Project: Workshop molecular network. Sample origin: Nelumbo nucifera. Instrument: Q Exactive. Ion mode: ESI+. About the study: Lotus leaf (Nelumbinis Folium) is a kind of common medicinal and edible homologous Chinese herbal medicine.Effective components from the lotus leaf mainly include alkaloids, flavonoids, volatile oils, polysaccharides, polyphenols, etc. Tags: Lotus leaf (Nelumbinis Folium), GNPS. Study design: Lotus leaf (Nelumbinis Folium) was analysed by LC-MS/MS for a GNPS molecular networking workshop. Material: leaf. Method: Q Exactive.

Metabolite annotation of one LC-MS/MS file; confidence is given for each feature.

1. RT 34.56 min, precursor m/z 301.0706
strong (>30%): 301.070 [precursor]
medium (5-30%): 161.059 [C10H9O2+] 167.034 [C8H7O4+] 286.047 [C15H10O6+•]
weak (<5%): 84.960 99.081 121.065 [C8H9O+] 162.063 168.037 185.044 [C8H9O5+] 185.071 213.203 219.897 237.908 255.918 258.052 273.039 [C14H9O6+ (loss of C2H4)] 287.050
What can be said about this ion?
Ion formula C16H13O6+; adduct and structure open.

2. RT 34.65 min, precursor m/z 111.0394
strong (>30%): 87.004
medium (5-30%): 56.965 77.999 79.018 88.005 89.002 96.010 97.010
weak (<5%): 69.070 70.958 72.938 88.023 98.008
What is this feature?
No annotation.

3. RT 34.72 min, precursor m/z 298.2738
strong (>30%): 99.081 [C6H11O+] 212.200 [C13H26NO+ (loss of C5H10O)]
medium (5-30%): 57.034 [C3H5O+] 86.060 [C4H8NO+] 100.084 123.117 [C9H15+] 142.122 [C8H16NO+] 159.080 200.201 [C12H26NO+ (loss of C6H10O)] 213.204 214.917 232.928 256.262 265.122 266.125 298.273 [precursor]
weak (<5%): 81.070 [C6H9+] 250.098
What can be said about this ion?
Ion formula C18H36NO2+; adduct and structure open.

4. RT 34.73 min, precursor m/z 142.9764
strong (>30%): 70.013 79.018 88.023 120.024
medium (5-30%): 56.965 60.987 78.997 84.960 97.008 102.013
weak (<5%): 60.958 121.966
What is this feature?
Unknown.

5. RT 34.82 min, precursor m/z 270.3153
strong (>30%): 270.315 [precursor]
medium (5-30%): 100.112 [C6H14N+] 128.143 [C8H18N+] 186.221 [C12H28N+ (loss of C6H12)]
weak (<5%): 57.071 [C4H9+] 58.066 [C3H8N+] 69.070 [C5H9+] 83.086 [C6H11+] 84.960 85.101 [C6H13+] 95.086 109.101 114.128 [C7H16N+] 121.065 131.049 132.052 167.033 195.138
Which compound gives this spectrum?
Ion formula C18H40N+; adduct and structure open. Likely class: Organonitrogen compounds.

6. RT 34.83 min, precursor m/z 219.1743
strong (>30%): 219.174 [precursor]
medium (5-30%): 203.143 [C14H19O+ (loss of CH4)]
weak (<5%): 83.049 [C5H7O+] 119.049 [C8H7O+] 119.085 [C9H11+] 121.101 [C9H13+ (loss of C6H10O)] 128.951 133.101 [C10H13+ (loss of C5H10O)] 149.012 155.070 157.017 173.081 175.027 176.971 185.119 204.145 205.159 [C14H21O+ (loss of CH2)] 217.106
Identity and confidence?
Ion formula C15H23O+; adduct and structure open.

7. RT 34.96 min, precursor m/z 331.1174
strong (>30%): 207.065 [C11H11O4+]
medium (5-30%): 98.984 151.039 [C8H7O3+] 179.070 [C10H11O3+] 208.068
weak (<5%): 161.059
Identity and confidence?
Likely formula C18H18O6 ([M+H]+, ion C18H19O6+).
Candidates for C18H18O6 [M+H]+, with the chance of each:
1,4-bis(2-hydroxy-4-methoxyphenyl)butane-1,4-dione, COc1ccc(C(=O)CCC(=O)c2ccc(OC)cc2O)c(O)c1: 0.25
something else: 0.75

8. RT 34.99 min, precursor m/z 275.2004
strong (>30%): 105.070 [C8H9+] 119.086 [C9H11+] 133.101 [C10H13+] 147.117 [C11H15+] 275.200 [precursor]
medium (5-30%): 67.055 [C5H7+] 69.070 [C5H9+] 81.070 [C6H9+] 91.055 [C7H7+] 93.070 [C7H9+] 95.086 [C7H11+] 107.086 [C8H11+] 121.101 [C9H13+] 131.085 [C10H11+] 145.101 [C11H13+] 159.117 [C12H15+] 161.132 [C12H17+] 257.189 [C18H25O+ (loss of H2O)]
Which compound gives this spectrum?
Ion formula C18H27O2+; adduct and structure open. Likely class: Fatty Acyls. Possibly formed in the source.

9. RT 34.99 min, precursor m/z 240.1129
strong (>30%): 89.060 94.065 [C6H8N+] 119.060 [C7H7N2+] 122.060 [C7H8NO+] 176.959 195.092 [C13H11N2+ (loss of CH3NO)] 200.201 223.086 [C14H11N2O+ (loss of NH3)] 240.113 [precursor]
medium (5-30%): 57.070 [C4H9+] 69.070 [C5H9+] 81.070 [C6H9+] 95.086 104.049 [C7H6N+] 109.101 130.966 148.977 158.948
Identity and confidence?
Likely formula C14H13N3O ([M+H]+, ion C14H14N3O+).

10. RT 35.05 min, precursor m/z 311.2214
strong (>30%): 67.055 [C5H7+] 69.071 [C5H9+] 81.070 [C6H9+] 83.086 [C6H11+] 93.070 [C7H9+] 95.086 [C7H11+] 99.081 [C6H11O+] 105.070 [C8H9+] 107.086 [C8H11+] 109.101 [C8H13+] 119.086 [C9H11+] 121.101 [C9H13+] 125.096 [C8H13O+] 133.101 [C10H13+] 145.101 [C11H13+] 147.116 [C11H15+] 149.096 [C10H13O+] 275.200 [C18H27O2+ (loss of 2 H2O)]
Identity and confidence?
Ion formula C18H31O4+; adduct and structure open. Likely class: Fatty Acyls.

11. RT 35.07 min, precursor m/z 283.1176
strong (>30%): 119.049 [C8H7O+]
medium (5-30%): 69.034 [C4H5O+] 89.060 [C4H9O2+] 120.053 163.112 [C11H15O+] 219.080 250.094 251.106 259.111
weak (<5%): 57.070 69.070 81.034 [C5H5O+] 81.070 84.960 93.070 95.086 190.009 243.081
Best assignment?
Likely formula C14H18O6 ([M+H]+, ion C14H19O6+). Likely class: Benzene and substituted derivatives.

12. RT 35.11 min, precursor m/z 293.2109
strong (>30%): 67.055 [C5H7+] 81.070 [C6H9+] 93.070 [C7H9+] 95.086 [C7H11+] 105.070 [C8H9+] 107.086 [C8H11+] 119.086 [C9H11+] 121.101 [C9H13+] 133.101 [C10H13+] 147.117 [C11H15+] 149.096 [C10H13O+] 275.200 [C18H27O2+ (loss of H2O)]
medium (5-30%): 69.070 [C5H9+] 83.086 [C6H11+] 109.065 [C7H9O+] 125.096 [C8H13O+] 145.101 [C11H13+] 229.074
Which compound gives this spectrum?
Ion formula C18H29O3+; adduct and structure open. Likely class: Fatty Acyls.

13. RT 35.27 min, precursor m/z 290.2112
strong (>30%): 290.211 [precursor]
medium (5-30%): 59.050 [C3H7O+] 69.034 [C4H5O+] 81.070 [C6H9+] 84.960 87.044 [C4H7O2+] 98.985 101.060 [C5H9O2+] 119.070 123.044 [C7H7O2+] 135.044 [C8H7O2+] 139.039 176.143 [C12H18N+] 195.091 237.908 288.150
weak (<5%): 107.086 [C8H11+] 196.094
What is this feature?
Ion formula C18H28NO2+; adduct and structure open.

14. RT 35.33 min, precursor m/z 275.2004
strong (>30%): 81.070 [C6H9+] 105.070 [C8H9+] 119.086 [C9H11+] 133.101 [C10H13+] 147.117 [C11H15+] 235.168 275.200 [precursor]
medium (5-30%): 67.055 [C5H7+] 69.071 [C5H9+] 91.055 [C7H7+] 93.070 [C7H9+] 95.086 [C7H11+] 107.086 [C8H11+] 121.101 [C9H13+] 131.085 [C10H11+] 145.101 [C11H13+] 159.117 [C12H15+] 162.043
Best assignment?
Ion formula C18H27O2+; adduct and structure open. Likely class: Fatty Acyls.

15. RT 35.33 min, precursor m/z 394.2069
strong (>30%): 69.034 [C4H5O+]
medium (5-30%): 57.071 [C4H9+] 71.086 [C5H11+] 87.044 [C4H7O2+] 101.060 [C5H9O2+] 119.070 [C5H11O3+] 149.023 [C8H5O3+] 150.026 155.070 [C8H11O3+] 173.080 [C8H13O4+]
weak (<5%): 59.050 [C3H7O+] 70.037 187.096 205.105
Best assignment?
Ion formula C17H32NO9+; adduct and structure open. Another ion of the same compound would help confirm this.

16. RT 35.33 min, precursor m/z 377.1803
strong (>30%): 69.034 [C4H5O+]
medium (5-30%): 59.050 [C3H7O+] 87.044 [C4H7O2+] 101.060 [C5H9O2+] 119.070 [C5H11O3+] 155.070 [C8H11O3+]
weak (<5%): 70.037 173.081 193.138 202.106
Identity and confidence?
Likely formula C17H28O9 ([M+H]+, ion C17H29O9+). Likely class: Carboxylic acids and derivatives.
Candidates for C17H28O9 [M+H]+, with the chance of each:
COC(=O)CC(C)OC(=O)CC(C)OC(=O)CC(C)OC(=O)CC(C)O (in silico): 0.15
COC(C)CC(=O)OC(C)CC(=O)OC(C)CC(=O)OC(C)CC(=O)O (in silico): 0.03
something else: 0.82

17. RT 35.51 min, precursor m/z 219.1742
strong (>30%): 219.174 [precursor]
medium (5-30%): 203.143 [C14H19O+ (loss of CH4)]
weak (<5%): 121.101 [C9H13+ (loss of C6H10O)] 155.070 157.017 161.132 [C12H17+ (loss of C3H6O)] 173.081 176.972 204.146 205.158 [C14H21O+ (loss of CH2)] 217.105
Best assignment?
Ion formula C15H23O+; adduct and structure open.
Candidates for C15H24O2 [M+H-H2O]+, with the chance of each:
3,5-Di-tert-butyl-4-hydroxybenzyl alcohol, CC(C)(C)c1cc(CO)cc(C(C)(C)C)c1O: 0.29
2,6-di-tert-butyl-4-methoxyphenol, COc1cc(C(C)(C)C)c(O)c(C(C)(C)C)c1: 0.05
something else: 0.66

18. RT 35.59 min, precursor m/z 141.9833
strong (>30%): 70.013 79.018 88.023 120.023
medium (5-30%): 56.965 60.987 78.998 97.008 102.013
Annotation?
Unknown.

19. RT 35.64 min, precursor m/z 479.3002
strong (>30%): 69.034 [C4H5O+] 85.029 [C4H5O2+] 97.065 [C6H9O+] 109.065 [C7H9O+] 145.049 [C6H9O4+] 155.070 [C8H11O3+] 303.049
medium (5-30%): 83.049 [C5H7O+] 87.044 [C4H7O2+] 95.086 [C7H11+] 97.029 [C5H5O2+] 98.068 99.044 [C5H7O2+] 123.080 [C8H11O+] 127.039 [C6H7O3+] 173.080 [C8H13O4+] 281.226 [C21H29+] 299.236
Which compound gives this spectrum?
Level 3: related to the [M+H]+ ion of testosterone glucoside, CC12CCC(=O)C=C1CCC1C2CCC2(C)C(OC3OC(CO)C(O)C(O)C3O)CCC12, with +C2H4 (+28.0313 Da). That gives C27H42O7 ([M+H]+). Treat the relationship as a lead only.

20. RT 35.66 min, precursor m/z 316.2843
strong (>30%): 99.081 [C6H11O+] 128.107 [C7H14NO+] 170.190 [C11H24N+] 184.169 [C11H22NO+] 212.200 [C13H26NO+] 270.241
medium (5-30%): 84.960 87.044 [C4H7O2+] 97.065 [C6H9O+] 98.097 [C6H12N+] 102.091 [C5H12NO+] 142.122 [C8H16NO+] 198.185 [C12H24NO+] 213.204 230.210 256.228 [C15H30NO2+ (loss of C3H8O)] 284.258 316.283 [precursor]
Identity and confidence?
Ion formula C18H38NO3+; adduct and structure open.

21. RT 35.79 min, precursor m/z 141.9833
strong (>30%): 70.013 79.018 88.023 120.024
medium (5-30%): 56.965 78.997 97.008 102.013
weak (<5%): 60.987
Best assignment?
No annotation.

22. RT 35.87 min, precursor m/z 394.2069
strong (>30%): 69.034 [C4H5O+]
medium (5-30%): 87.044 [C4H7O2+] 101.060 [C5H9O2+] 119.070 [C5H11O3+] 155.070 [C8H11O3+] 173.081 [C8H13O4+]
weak (<5%): 59.050 70.037 149.023 205.107 [C9H17O5+]
What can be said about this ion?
Likely formula C17H28O9 ([M+NH4]+, ion C17H32NO9+). Likely class: Carboxylic acids and derivatives. Another ion of the same compound would help confirm this.

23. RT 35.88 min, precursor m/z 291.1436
strong (>30%): 59.050 [C3H7O+] 69.034 [C4H5O+] 87.044 [C4H7O2+] 101.060 [C5H9O2+]
medium (5-30%): 81.070 [C6H9+] 95.086 [C7H11+] 109.101 [C8H13+] 119.070 [C5H11O3+] 123.117 [C9H15+] 274.049
weak (<5%): 70.037 98.985 139.039 155.070 [C8H11O3+]
Which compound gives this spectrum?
Likely formula C13H22O7 ([M+H]+, ion C13H23O7+). Likely class: Carboxylic acids and derivatives.
Candidates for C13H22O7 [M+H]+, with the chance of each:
COC(=O)CC(C)OC(=O)CC(C)OC(=O)CC(C)O: 0.32
3-[3-(4-hydroxybutanoyloxy)pentanoyloxy]butanoic acid, CCC(CC(=O)OC(C)CC(=O)O)OC(=O)CCCO: 0.04
something else: 0.64

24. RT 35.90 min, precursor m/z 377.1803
strong (>30%): 69.034 [C4H5O+]
medium (5-30%): 59.050 [C3H7O+] 87.044 [C4H7O2+] 101.060 [C5H9O2+] 119.070 [C5H11O3+] 155.070 [C8H11O3+]
weak (<5%): 70.037 173.080
Annotation?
Likely formula C17H28O9 ([M+H]+, ion C17H29O9+). Likely class: Carboxylic acids and derivatives.
Candidates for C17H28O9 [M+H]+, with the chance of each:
COC(=O)CC(C)OC(=O)CC(C)OC(=O)CC(C)OC(=O)CC(C)O (in silico): 0.15
COC(C)CC(=O)OC(C)CC(=O)OC(C)CC(=O)OC(C)CC(=O)O (in silico): 0.03
something else: 0.82

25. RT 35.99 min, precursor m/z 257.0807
strong (>30%): 69.034 [C4H5O+] 137.023 [C7H5O3+] 147.044 [C9H7O2+] 257.080 [precursor]
medium (5-30%): 57.070 81.070 84.960 87.044 [C4H7O2+] 95.086 99.081 109.101 138.026 195.092 195.138 211.075 [C14H11O2+ (loss of CH2O2)] 230.247 232.925 239.069
Identity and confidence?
Likely formula C15H12O4 ([M+H]+, ion C15H13O4+).
Candidates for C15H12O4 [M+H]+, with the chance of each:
isoliquiritigenin, O=C(C=Cc1ccc(O)cc1)c1ccc(O)cc1O: 0.25
Liquiritigenin, O=C1CC(c2ccc(O)cc2)Oc2cc(O)ccc21: 0.04
something else: 0.71

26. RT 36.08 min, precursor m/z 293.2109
strong (>30%): 67.055 [C5H7+] 69.034 [C4H5O+] 69.070 [C5H9+] 81.070 [C6H9+] 95.086 [C7H11+] 97.101 [C7H13+] 98.985 107.086 [C8H11+] 109.065 [C7H9O+] 109.101 [C8H13+] 119.085 [C9H11+] 123.117 [C9H15+] 125.096 [C8H13O+] 133.101 [C10H13+] 135.080 [C9H11O+] 147.116 [C11H15+] 229.074 275.200 [C18H27O2+ (loss of H2O)]
What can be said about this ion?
Ion formula C18H29O3+; adduct and structure open. Likely class: Fatty Acyls.
Candidates, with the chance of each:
10-OPDA, CCC=CCC1C=CC(=O)C1CCCCCCCC(=O)O as [M+H]+: 0.08
8-(3-hydroxy-5-oxo-2-pent-2-enylcyclopentyl)octanoic acid, CCC=CCC1C(O)CC(=O)C1CCCCCCCC(=O)O as [M+H-H2O]+: 0.04
something else: 0.88

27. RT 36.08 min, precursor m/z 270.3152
strong (>30%): 270.315 [precursor]
medium (5-30%): 186.221 [C12H28N+ (loss of C6H12)]
weak (<5%): 57.071 [C4H9+] 67.055 69.070 [C5H9+] 81.070 83.086 [C6H11+] 85.102 [C6H13+] 88.022 95.086 102.128 [C6H16N+] 107.085 109.101 149.132 172.169 187.225 195.138 228.231
Identity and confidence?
Ion formula C18H40N+; adduct and structure open. Likely class: Organonitrogen compounds.

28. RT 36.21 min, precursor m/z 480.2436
strong (>30%): 69.034 [C4H5O+]
medium (5-30%): 87.044 [C4H7O2+] 101.060 [C5H9O2+] 119.070 [C5H11O3+] 155.070 [C8H11O3+] 173.081 [C8H13O4+] 303.050 415.033 433.043
weak (<5%): 70.037 81.070 85.029 [C4H5O2+] 205.107 [C9H17O5+] 309.005
What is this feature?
Likely formula C21H34O11 ([M+NH4]+, ion C21H38NO11+). Likely class: Carboxylic acids and derivatives.
Candidates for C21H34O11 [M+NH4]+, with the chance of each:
COC(=O)CC(C)OC(=O)CC(C)OC(=O)CC(C)OC(=O)CC(C)OC(=O)CC(C)O (in silico): 0.20
something else: 0.80

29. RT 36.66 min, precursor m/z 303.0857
strong (>30%): 163.039 [C9H7O3+] 167.034 [C8H7O4+] 237.908 303.085 [precursor]
medium (5-30%): 84.960 88.022 164.042 168.037 185.071 187.039 [C11H7O3+] 193.049 [C10H9O4+] 213.065 219.897 284.294
weak (<5%): 125.023 [C6H5O3+] 128.143 208.883 261.184
Identity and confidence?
Ion formula C16H15O6+; adduct and structure open.
